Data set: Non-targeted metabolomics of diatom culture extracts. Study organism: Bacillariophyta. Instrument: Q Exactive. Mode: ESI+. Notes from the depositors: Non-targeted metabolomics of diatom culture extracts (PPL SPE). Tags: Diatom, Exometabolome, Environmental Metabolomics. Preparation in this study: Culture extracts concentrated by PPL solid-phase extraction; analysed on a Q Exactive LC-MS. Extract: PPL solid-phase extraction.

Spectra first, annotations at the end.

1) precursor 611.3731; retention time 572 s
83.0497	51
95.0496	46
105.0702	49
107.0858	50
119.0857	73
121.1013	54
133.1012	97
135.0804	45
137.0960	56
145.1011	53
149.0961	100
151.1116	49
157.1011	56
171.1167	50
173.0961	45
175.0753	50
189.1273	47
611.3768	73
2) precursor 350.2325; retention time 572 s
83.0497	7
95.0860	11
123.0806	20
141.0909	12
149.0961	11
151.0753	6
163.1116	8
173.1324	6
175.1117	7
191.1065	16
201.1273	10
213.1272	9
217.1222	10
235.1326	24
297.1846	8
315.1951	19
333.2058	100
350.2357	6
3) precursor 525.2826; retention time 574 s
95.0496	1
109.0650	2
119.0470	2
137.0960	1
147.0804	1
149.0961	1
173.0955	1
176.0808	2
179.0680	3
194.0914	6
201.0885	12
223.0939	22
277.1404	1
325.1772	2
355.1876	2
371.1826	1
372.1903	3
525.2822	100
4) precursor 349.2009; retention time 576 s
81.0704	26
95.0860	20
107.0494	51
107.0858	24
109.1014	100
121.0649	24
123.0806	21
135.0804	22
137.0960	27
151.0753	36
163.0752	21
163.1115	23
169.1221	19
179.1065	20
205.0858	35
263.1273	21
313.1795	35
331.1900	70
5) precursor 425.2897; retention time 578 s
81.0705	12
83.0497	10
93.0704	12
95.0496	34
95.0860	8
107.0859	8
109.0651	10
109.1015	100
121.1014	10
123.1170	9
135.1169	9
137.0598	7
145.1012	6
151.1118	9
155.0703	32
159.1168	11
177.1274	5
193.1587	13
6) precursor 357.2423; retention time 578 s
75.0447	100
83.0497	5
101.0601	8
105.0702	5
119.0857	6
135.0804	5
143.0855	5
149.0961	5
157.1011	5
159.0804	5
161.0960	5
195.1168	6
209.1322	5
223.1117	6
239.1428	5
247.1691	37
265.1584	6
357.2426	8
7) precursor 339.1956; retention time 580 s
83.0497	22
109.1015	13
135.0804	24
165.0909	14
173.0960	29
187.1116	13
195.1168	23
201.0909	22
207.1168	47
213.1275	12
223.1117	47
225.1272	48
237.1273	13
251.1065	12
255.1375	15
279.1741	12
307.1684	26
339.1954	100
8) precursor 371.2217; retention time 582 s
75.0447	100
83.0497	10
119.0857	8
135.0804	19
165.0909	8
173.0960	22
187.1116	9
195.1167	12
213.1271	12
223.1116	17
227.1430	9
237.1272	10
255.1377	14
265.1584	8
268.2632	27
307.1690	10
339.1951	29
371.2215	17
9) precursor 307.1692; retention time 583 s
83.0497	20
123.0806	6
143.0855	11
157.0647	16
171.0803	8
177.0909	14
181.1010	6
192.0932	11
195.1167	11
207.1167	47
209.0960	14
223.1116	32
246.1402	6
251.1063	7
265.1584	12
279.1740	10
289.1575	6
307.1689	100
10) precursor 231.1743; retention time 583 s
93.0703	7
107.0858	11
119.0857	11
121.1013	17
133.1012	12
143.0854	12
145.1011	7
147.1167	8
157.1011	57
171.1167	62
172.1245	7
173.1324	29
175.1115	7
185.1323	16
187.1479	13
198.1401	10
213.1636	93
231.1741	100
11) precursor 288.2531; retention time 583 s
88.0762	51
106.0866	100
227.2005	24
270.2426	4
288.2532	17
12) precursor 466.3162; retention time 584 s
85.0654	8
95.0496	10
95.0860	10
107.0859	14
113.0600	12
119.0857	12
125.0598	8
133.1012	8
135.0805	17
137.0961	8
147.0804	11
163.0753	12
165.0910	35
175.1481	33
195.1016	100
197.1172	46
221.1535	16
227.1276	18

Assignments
1 (611.3731): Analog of Astaxanthin (CC(C=CC=C(C)C=CC1C(C)C(=O)C(=O)CC1(C)C)=CC=CC=C(C)C=CC=C(C)C=CC1C(C)C(=O)C(=O)CC1(C)C); mass difference +13.9793, +O -H2. (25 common, 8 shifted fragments) That gives C40H50O5 ([M+H]+). The formula is firmer than the structure.
Peaks: 83.0497 C5H7O+ | 95.0496 C6H7O+ | 105.0702 C8H9+ | 107.0858 C8H11+ | 119.0857 C9H11+ | 137.0960 C9H13O+ | 157.1011 C12H13+ | 171.1167 C13H15+ | 173.0961 C12H13O+ | 175.0753 C11H11O2+ | 189.1273 C13H17O+ | 611.3768 C40H51O5+ precursor
2 (350.2325): Ion C20H32NO4+, likely [M+NH4]+ of C20H28O4; structure open.
Peaks: 83.0497 C5H7O+ | 95.0860 C7H11+ | 141.0909 C8H13O2+ | 151.0753 C9H11O2+ loss of C11H21NO2 | 163.1116 C11H15O+ loss of C9H17NO3 | 173.1324 C13H17+ loss of C7H15NO4 | 175.1117 C12H15O+ loss of C8H17NO3 | 191.1065 C12H15O2+ loss of C8H17NO2 | 201.1273 C14H17O+ loss of C6H15NO3 | 217.1222 C14H17O2+ loss of C6H15NO2 | 235.1326 C14H19O3+ loss of C6H13NO | 297.1846 C20H25O2+ loss of 2 H2O + NH3 | 315.1951 C20H27O3+ loss of H2O + NH3 | 333.2058 C20H29O4+ loss of NH3 | 350.2357 C20H32NO4+ precursor
3 (525.2826): Ion C29H42NaO7+, likely [M+Na]+ of C29H42O7; structure open.
Peaks: 95.0496 C6H7O+ | 109.0650 C7H9O+ | 119.0470 C6H8NaO+ | 137.0960 C9H13O+ | 147.0804 C10H11O+ | 173.0955 C12H13O+ | 179.0680 C8H12NaO3+ | 201.0885 C11H14NaO2+ | 223.0939 C10H16NaO4+ | 277.1404 C14H22NaO4+ | 325.1772 C19H26NaO3+ | 355.1876 C20H28NaO4+ loss of C9H14O3 | 371.1826 C20H28NaO5+ loss of C9H14O2 | 372.1903 C20H29NaO5+• | 525.2822 C29H42NaO7+ precursor
4 (349.2009): The ion is C20H29O5+.
Peaks: 81.0704 C6H9+ | 95.0860 C7H11+ | 107.0494 C7H7O+ | 107.0858 C8H11+ | 109.1014 C8H13+ | 121.0649 C8H9O+ | 137.0960 C9H13O+ | 151.0753 C9H11O2+ loss of C11H18O3 | 163.0752 C10H11O2+ loss of C10H18O3 | 163.1115 C11H15O+ loss of C9H14O4 | 169.1221 C10H17O2+ loss of C10H12O3 | 179.1065 C11H15O2+ loss of C9H14O3 | 205.0858 C12H13O3+ loss of C8H16O2 | 263.1273 C15H19O4+ loss of C5H10O | 313.1795 C20H25O3+ loss of 2 H2O | 331.1900 C20H27O4+ loss of H2O
5 (425.2897): The ion is C24H41O6+.
Peaks: 81.0705 C6H9+ | 83.0497 C5H7O+ | 93.0704 C7H9+ | 95.0496 C6H7O+ | 95.0860 C7H11+ | 107.0859 C8H11+ | 109.0651 C7H9O+ | 109.1015 C8H13+ | 123.1170 C9H15+ | 135.1169 C10H15+ | 137.0598 C8H9O2+ | 151.1118 C10H15O+ | 155.0703 C8H11O3+ | 159.1168 C12H15+ | 177.1274 C12H17O+ | 193.1587 C13H21O+
6 (357.2423): The ion is C23H33O3+.
Peaks: 75.0447 C3H7O2+ | 83.0497 C5H7O+ | 101.0601 C5H9O2+ | 105.0702 C8H9+ | 119.0857 C9H11+ | 143.0855 C11H11+ | 157.1011 C12H13+ | 159.0804 C11H11O+ loss of C12H22O2 | 161.0960 C11H13O+ loss of C12H20O2 | 195.1168 C15H15+ loss of C8H18O3 | 209.1322 C16H17+ loss of C7H16O3 | 239.1428 C17H19O+ loss of C6H14O2 | 247.1691 C16H23O2+ loss of C7H10O | 357.2426 C23H33O3+ precursor
7 (339.1956): The ion is C22H27O3+. May be an in-source fragment of 8.
Peaks: 83.0497 C5H7O+ | 109.1015 C8H13+ | 165.0909 C10H13O2+ loss of C12H14O | 173.0960 C12H13O+ loss of C10H14O2 | 187.1116 C13H15O+ loss of C9H12O2 | 195.1168 C15H15+ loss of C7H12O3 | 201.0909 C13H13O2+ loss of C9H14O | 207.1168 C16H15+ loss of C6H12O3 | 213.1275 C15H17O+ loss of C7H10O2 | 223.1117 C16H15O+ loss of C6H12O2 | 225.1272 C16H17O+ loss of C6H10O2 | 237.1273 C17H17O+ loss of C5H10O2 | 251.1065 C17H15O2+ loss of C5H12O | 255.1375 C17H19O2+ loss of C5H8O | 279.1741 C20H23O+ loss of C2H4O2 | 339.1954 C22H27O3+ precursor
8 (371.2217): The ion is C23H31O4+.
Peaks: 75.0447 C3H7O2+ | 83.0497 C5H7O+ | 119.0857 C9H11+ | 165.0909 C10H13O2+ | 173.0960 C12H13O+ loss of C11H18O3 | 187.1116 C13H15O+ loss of C10H16O3 | 195.1167 C15H15+ loss of C8H16O4 | 213.1271 C15H17O+ loss of C8H14O3 | 223.1116 C16H15O+ loss of C7H16O3 | 227.1430 C16H19O+ loss of C7H12O3 | 237.1272 C17H17O+ loss of C6H14O3 | 255.1377 C17H19O2+ loss of C6H12O2 | 265.1584 C19H21O+ loss of C4H10O3 | 307.1690 C21H23O2+ loss of C2H8O2 | 339.1951 C22H27O3+ loss of CH4O | 371.2215 C23H31O4+ precursor
9 (307.1692): The ion is C21H23O2+. May be an in-source fragment of 7.
Peaks: 83.0497 C5H7O+ | 143.0855 C11H11+ loss of C10H12O2 | 157.0647 C11H9O+ loss of C10H14O | 171.0803 C12H11O+ loss of C9H12O | 177.0909 C11H13O2+ loss of C10H10 | 181.1010 C14H13+ loss of C7H10O2 | 192.0932 C15H12+• | 195.1167 C15H15+ loss of C6H8O2 | 207.1167 C16H15+ loss of C5H8O2 | 209.0960 C15H13O+ loss of C6H10O | 223.1116 C16H15O+ loss of C5H8O | 246.1402 C19H18+• | 251.1063 C17H15O2+ loss of C4H8 | 265.1584 C19H21O+ loss of C2H2O | 279.1740 C20H23O+ loss of CO | 307.1689 C21H23O2+ precursor
10 (231.1743): The ion is C16H23O+.
Peaks: 93.0703 C7H9+ loss of C9H14O | 107.0858 C8H11+ loss of C8H12O | 119.0857 C9H11+ loss of C7H12O | 143.0854 C11H11+ loss of C5H12O | 147.1167 C11H15+ loss of C5H8O | 157.1011 C12H13+ loss of C4H10O | 171.1167 C13H15+ loss of C3H8O | 173.1324 C13H17+ loss of C3H6O | 175.1115 C12H15O+ loss of C4H8 | 185.1323 C14H17+ loss of C2H6O | 187.1479 C14H19+ loss of C2H4O | 198.1401 C15H18+• | 213.1636 C16H21+ loss of H2O | 231.1741 C16H23O+ precursor
11 (288.2531): Lauryl diethanolamide, CCCCCCCCCCCC(=O)N(CCO)CCO or a close isomer (C16H33NO3, [M+H]+).
Chance of each structure for C16H33NO3 [M+H]+: Lauryl diethanolamide, CCCCCCCCCCCC(=O)N(CCO)CCO, p=16% | not listed, p=84%
Peaks: 88.0762 C4H10NO+ | 106.0866 C4H12NO2+ loss of C12H22O | 227.2005 C14H27O2+ loss of C2H7NO | 270.2426 C16H32NO2+ loss of H2O | 288.2532 C16H34NO3+ precursor
12 (466.3162): The ion is C26H44NO6+.
Peaks: 85.0654 C5H9O+ | 95.0496 C6H7O+ | 95.0860 C7H11+ | 107.0859 C8H11+ | 113.0600 C6H9O2+ | 119.0857 C9H11+ | 125.0598 C7H9O2+ | 137.0961 C9H13O+ | 147.0804 C10H11O+ | 163.0753 C10H11O2+ | 165.0910 C10H13O2+ | 175.1481 C13H19+ | 195.1016 C11H15O3+ | 197.1172 C11H17O3+ | 221.1535 C14H21O2+ | 227.1276 C12H19O4+
